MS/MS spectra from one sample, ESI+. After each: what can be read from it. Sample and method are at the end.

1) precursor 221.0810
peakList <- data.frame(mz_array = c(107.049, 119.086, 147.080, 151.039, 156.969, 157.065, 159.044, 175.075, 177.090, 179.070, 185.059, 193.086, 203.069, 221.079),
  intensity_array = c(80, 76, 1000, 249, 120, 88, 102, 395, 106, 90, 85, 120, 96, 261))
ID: Ion formula C12H13O4+; adduct and structure open. (p = 1.00). Eluted at 183 s.

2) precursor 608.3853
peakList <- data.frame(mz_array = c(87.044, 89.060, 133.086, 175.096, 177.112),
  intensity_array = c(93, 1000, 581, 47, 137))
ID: Tentative: HO-PEG13-OH (C26H54O14, [M+NH4]+), OCCOCCOCCOCCOCCOCCOCCOCCOCCOCCOCCOCCOCCO, or a close isomer. Eluted at 182 s.

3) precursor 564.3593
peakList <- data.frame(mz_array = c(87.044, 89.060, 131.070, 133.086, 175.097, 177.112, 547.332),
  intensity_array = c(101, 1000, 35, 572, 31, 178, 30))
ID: Level 2: dodecaethylene glycol | C24H50O13 | [M+NH4]+ | OCCOCCOCCOCCOCCOCCOCCOCCOCCOCCOCCOCCO. Eluted at 177 s.

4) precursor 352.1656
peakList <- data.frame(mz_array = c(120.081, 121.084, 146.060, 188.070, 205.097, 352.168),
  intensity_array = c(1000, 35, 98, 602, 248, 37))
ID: [M+H]+ of C20H21N3O3: H-phe-trp-oh, NC(Cc1ccccc1)C(=O)NC(Cc1c[nH]c2ccccc12)C(=O)O, or an isomer much like it. Class: Carboxylic acids and derivatives. (p = 0.99). Eluted at 183 s.
Structure candidates for C20H21N3O3 [M+H]+, most likely first: H-phe-trp-oh, NC(Cc1ccccc1)C(=O)NC(Cc1c[nH]c2ccccc12)C(=O)O 99%; none of these 1%

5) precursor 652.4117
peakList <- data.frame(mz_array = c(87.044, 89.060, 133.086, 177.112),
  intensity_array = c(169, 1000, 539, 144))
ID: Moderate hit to HO-PEG14-OH, OCCOCCOCCOCCOCCOCCOCCOCCOCCOCCOCCOCCOCCOCCO; C28H58O15 as [M+NH4]+. The formula is firmer than the structure. Eluted at 186 s.

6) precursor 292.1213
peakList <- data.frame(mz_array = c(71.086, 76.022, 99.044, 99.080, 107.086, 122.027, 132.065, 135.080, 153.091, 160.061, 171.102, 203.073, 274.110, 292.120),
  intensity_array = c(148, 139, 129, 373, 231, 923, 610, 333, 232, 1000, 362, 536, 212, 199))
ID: C12H22NO5S+; most likely C12H21NO5S as [M+H]+. No structure assigned. Class: Carboxylic acids and derivatives. (p = 0.93). Eluted at 174 s.

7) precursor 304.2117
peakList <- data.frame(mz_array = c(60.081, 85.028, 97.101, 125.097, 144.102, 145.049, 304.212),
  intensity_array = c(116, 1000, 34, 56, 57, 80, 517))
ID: Lipid: CAR 8:0;O (C15H29NO5, [M+H]+). Eluted at 175 s.

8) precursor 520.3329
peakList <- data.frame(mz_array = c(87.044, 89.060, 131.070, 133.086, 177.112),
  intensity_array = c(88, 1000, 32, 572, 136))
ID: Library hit: undecaethylene glycol; C22H46O12; [M+NH4]+; OCCOCCOCCOCCOCCOCCOCCOCCOCCOCCOCCO. Eluted at 170 s.

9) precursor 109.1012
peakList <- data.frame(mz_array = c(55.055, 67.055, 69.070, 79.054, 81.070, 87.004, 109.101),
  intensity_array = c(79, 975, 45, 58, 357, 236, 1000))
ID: Ion formula C8H13+; adduct and structure open. (p = 1.00). Eluted at 190 s.

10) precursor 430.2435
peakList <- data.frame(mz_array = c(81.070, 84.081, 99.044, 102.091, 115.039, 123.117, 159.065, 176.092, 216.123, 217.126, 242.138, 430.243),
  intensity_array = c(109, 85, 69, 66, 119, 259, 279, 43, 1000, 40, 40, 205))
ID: Ion formula C21H36NO8+; adduct and structure open. Class: Carboxylic acids and derivatives. (p = 0.99). Eluted at 186 s.

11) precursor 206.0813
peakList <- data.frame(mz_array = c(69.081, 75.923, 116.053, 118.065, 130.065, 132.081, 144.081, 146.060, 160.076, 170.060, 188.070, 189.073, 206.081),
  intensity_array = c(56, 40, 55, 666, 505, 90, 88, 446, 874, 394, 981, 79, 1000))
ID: Indolelactic acid, C11H11NO3, [M+H]+, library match (level 2). SMILES O=C(O)C(O)Cc1c[nH]c2ccccc12. Class: Indoles and derivatives. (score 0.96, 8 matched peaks). Eluted at 170 s.

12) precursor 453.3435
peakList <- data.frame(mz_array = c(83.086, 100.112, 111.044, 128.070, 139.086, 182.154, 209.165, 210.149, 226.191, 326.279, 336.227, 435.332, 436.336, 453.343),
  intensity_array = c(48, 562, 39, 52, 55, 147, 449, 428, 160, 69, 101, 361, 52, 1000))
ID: Ion formula C24H45N4O4+; adduct and structure open. Class: Lactams. (p = 1.00). Eluted at 180 s.

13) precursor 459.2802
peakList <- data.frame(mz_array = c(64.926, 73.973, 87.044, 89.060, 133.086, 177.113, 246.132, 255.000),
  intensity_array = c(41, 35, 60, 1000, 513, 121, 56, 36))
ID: Best structure, with high confidence: decaethylene glycol, OCCOCCOCCOCCOCCOCCOCCOCCOCCOCCO (C20H42O11, [M+H]+). Class: Organooxygen compounds. (p = 0.91). Eluted at 166 s.
Structure candidates for C20H42O11 [M+H]+, most likely first: decaethylene glycol, OCCOCCOCCOCCOCCOCCOCCOCCOCCOCCO 91%; none of these 9%

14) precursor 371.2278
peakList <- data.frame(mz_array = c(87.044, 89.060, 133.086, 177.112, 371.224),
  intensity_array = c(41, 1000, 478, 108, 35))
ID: Best structure, with high confidence: Octaethylene glycol, OCCOCCOCCOCCOCCOCCOCCOCCO (C16H34O9, [M+H]+). Class: Organooxygen compounds. (p = 0.92). Eluted at 148 s.
Structure candidates for C16H34O9 [M+H]+, most likely first: Octaethylene glycol, OCCOCCOCCOCCOCCOCCOCCOCCO 92%; none of these 8%

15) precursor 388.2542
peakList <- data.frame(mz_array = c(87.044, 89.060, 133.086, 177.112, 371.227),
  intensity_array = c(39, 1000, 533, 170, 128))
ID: Best structure, with high confidence: Octaethylene glycol, OCCOCCOCCOCCOCCOCCOCCOCCO (C16H34O9, [M+NH4]+). Class: Organooxygen compounds. (p = 0.90). Eluted at 148 s.
Structure candidates for C16H34O9 [M+NH4]+, most likely first: Octaethylene glycol, OCCOCCOCCOCCOCCOCCOCCOCCO 90%; none of these 10%

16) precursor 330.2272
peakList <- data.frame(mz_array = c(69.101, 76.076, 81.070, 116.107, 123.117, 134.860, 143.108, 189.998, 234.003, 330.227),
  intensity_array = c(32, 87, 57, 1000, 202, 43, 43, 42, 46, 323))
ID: C17H32NO5+; most likely C17H31NO5 as [M+H]+. No structure assigned. (p = 0.94). Eluted at 154 s.
Structure candidates for C17H31NO5 [M+H]+, most likely first: COCCN1C(C)(C)CC(OC(=O)CCCC(=O)O)CC1(C)C (in silico) 9%; COCCN1C(C)(C)CC(OC(=O)CCC(=O)OC)CC1(C)C (in silico) 6%; none of these 85%

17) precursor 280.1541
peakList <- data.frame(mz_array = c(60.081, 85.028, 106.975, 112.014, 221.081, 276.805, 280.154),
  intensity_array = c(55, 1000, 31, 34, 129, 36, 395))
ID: Ion formula C15H22NO4+; adduct and structure open. Class: Fatty Acyls. (p = 1.00). Eluted at 135 s.

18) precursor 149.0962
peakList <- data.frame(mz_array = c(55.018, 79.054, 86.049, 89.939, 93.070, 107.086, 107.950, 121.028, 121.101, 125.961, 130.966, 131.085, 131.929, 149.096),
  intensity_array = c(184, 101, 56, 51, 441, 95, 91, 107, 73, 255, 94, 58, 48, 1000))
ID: Ion formula C10H13O+; adduct and structure open. (p = 1.00). Eluted at 176 s.
Structure candidates for C10H14O2 [M+H-H2O]+, most likely first: 4-cyclohexa-1,5-dien-1-ylbutanoic acid, O=C(O)CCCC1=CCCC=C1 4%; none of these 96%

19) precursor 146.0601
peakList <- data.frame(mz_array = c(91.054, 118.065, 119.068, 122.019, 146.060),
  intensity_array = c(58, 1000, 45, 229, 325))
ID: Ion formula C9H8NO+; adduct and structure open. Class: Indoles and derivatives. (p = 1.00). Eluted at 179 s.

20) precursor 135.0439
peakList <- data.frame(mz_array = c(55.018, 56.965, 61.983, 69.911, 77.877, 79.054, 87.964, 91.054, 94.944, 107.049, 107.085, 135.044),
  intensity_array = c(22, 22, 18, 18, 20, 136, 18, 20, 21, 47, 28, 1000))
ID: Ion formula C8H7O2+; adduct and structure open. (p = 1.00). Eluted at 145 s.
Structure candidates for C8H6O2 [M+H]+, most likely first: Phthalide, O=C1OCc2ccccc21 13%; none of these 87%

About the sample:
Organism: Homo sapiens
Instrument: Q Exactive
Preparation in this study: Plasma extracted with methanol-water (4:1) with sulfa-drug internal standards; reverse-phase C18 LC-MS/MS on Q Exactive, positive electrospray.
Material: blood plasma
Extract: methanol-water (4:1)
Method: C18 positive mode Q Exactive
Clinical group: sleep deprivation
Sampling clock time: 5:20
Time: Visit2
Project: ONR Primary - Human-Plasma
